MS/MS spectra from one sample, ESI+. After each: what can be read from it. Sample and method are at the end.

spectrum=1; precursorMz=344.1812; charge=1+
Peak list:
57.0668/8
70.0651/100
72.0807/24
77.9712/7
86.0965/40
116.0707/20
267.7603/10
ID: Ion C15H26N3O6+, likely [M+H]+ of C15H25N3O6; structure open. (p = 0.92). Observed at 9.6 min. CE 50.
Peak formulas, by exact mass: m/z 70.0651 C4H8N+ | m/z 72.0807 C4H10N+ | m/z 86.0965 C5H12N+ | m/z 116.0707 C5H10NO2+

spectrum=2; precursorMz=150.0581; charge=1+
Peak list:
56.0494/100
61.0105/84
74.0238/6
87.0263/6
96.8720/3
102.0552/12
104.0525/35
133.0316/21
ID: [M+H]+, C5H11NO2S, CSCCC(N)C(=O)O, Methionine [level 2]. (Organic acids and derivatives / Carboxylic acids and derivatives). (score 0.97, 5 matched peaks). Observed at 9.6 min. CE 50.
Peak formulas, by exact mass: m/z 56.0494 C3H6N+ (loss of C2H6O2S) | m/z 61.0105 C2H5S+ (loss of C3H7NO2) | m/z 102.0552 C4H8NO2+ (loss of CH4S) | m/z 104.0525 C4H10NS+ (loss of CH2O2) | m/z 133.0316 C5H9O2S+ (loss of NH3)

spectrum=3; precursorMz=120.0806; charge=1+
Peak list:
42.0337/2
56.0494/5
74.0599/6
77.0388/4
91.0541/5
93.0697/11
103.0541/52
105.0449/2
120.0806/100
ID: Ion formula C8H10N+; adduct and structure open. May be an in-source fragment. (p = 1.00). Observed at 9.6 min. CE 50.
Peak formulas, by exact mass: m/z 56.0494 C3H6N+ (loss of C5H4) | m/z 77.0388 C6H5+ (loss of C2H5N) | m/z 91.0541 C7H7+ (loss of CH3N) | m/z 93.0697 C7H9+ (loss of HCN) | m/z 103.0541 C8H7+ (loss of NH3) | m/z 120.0806 C8H10N+ (precursor)

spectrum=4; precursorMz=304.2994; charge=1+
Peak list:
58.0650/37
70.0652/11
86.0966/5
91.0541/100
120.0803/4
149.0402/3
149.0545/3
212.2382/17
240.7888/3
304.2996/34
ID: Ion formula C21H38N+; adduct and structure open. Class: Benzene and substituted derivatives. (p = 1.00). Observed at 9.6 min. CE 50.
Peak formulas, by exact mass: m/z 58.0650 C3H8N+ | m/z 70.0652 C4H8N+ | m/z 86.0966 C5H12N+ | m/z 91.0541 C7H7+ | m/z 304.2996 C21H38N+ (precursor)

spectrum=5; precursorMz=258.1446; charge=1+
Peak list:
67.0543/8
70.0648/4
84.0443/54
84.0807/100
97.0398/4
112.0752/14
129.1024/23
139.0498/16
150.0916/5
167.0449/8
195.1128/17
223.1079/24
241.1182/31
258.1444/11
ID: Ion formula C11H20N3O4+; adduct and structure open. Class: Carboxylic acids and derivatives. May be an in-source fragment. (p = 0.99). Observed at 9.6 min. CE 50.
Peak formulas, by exact mass: m/z 67.0543 C5H7+ (loss of C6H13N3O4) | m/z 84.0443 C4H6NO+ (loss of C7H14N2O3) | m/z 84.0807 C5H10N+ (loss of C6H10N2O4) | m/z 97.0398 C4H5N2O+ (loss of C7H15NO3) | m/z 112.0752 C6H10NO+ (loss of C5H10N2O3) | m/z 129.1024 C6H13N2O+ (loss of C5H7NO3) | m/z 139.0498 C6H7N2O2+ (loss of C5H13NO2) | m/z 150.0916 C9H12NO+ (loss of C2H8N2O3) | m/z 195.1128 C10H15N2O2+ (loss of CH5NO2) | m/z 223.1079 C11H15N2O3+ (loss of H2O + NH3) | m/z 241.1182 C11H17N2O4+ (loss of NH3) | m/z 258.1444 C11H20N3O4+ (precursor)

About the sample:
Source: Escherichia coli
Instrument: Thermo Orbitrap Exploris 240
This injection: material: culture supernatant; strain: clinical isolate; time: 4 h; treatment: untreated growth control
Data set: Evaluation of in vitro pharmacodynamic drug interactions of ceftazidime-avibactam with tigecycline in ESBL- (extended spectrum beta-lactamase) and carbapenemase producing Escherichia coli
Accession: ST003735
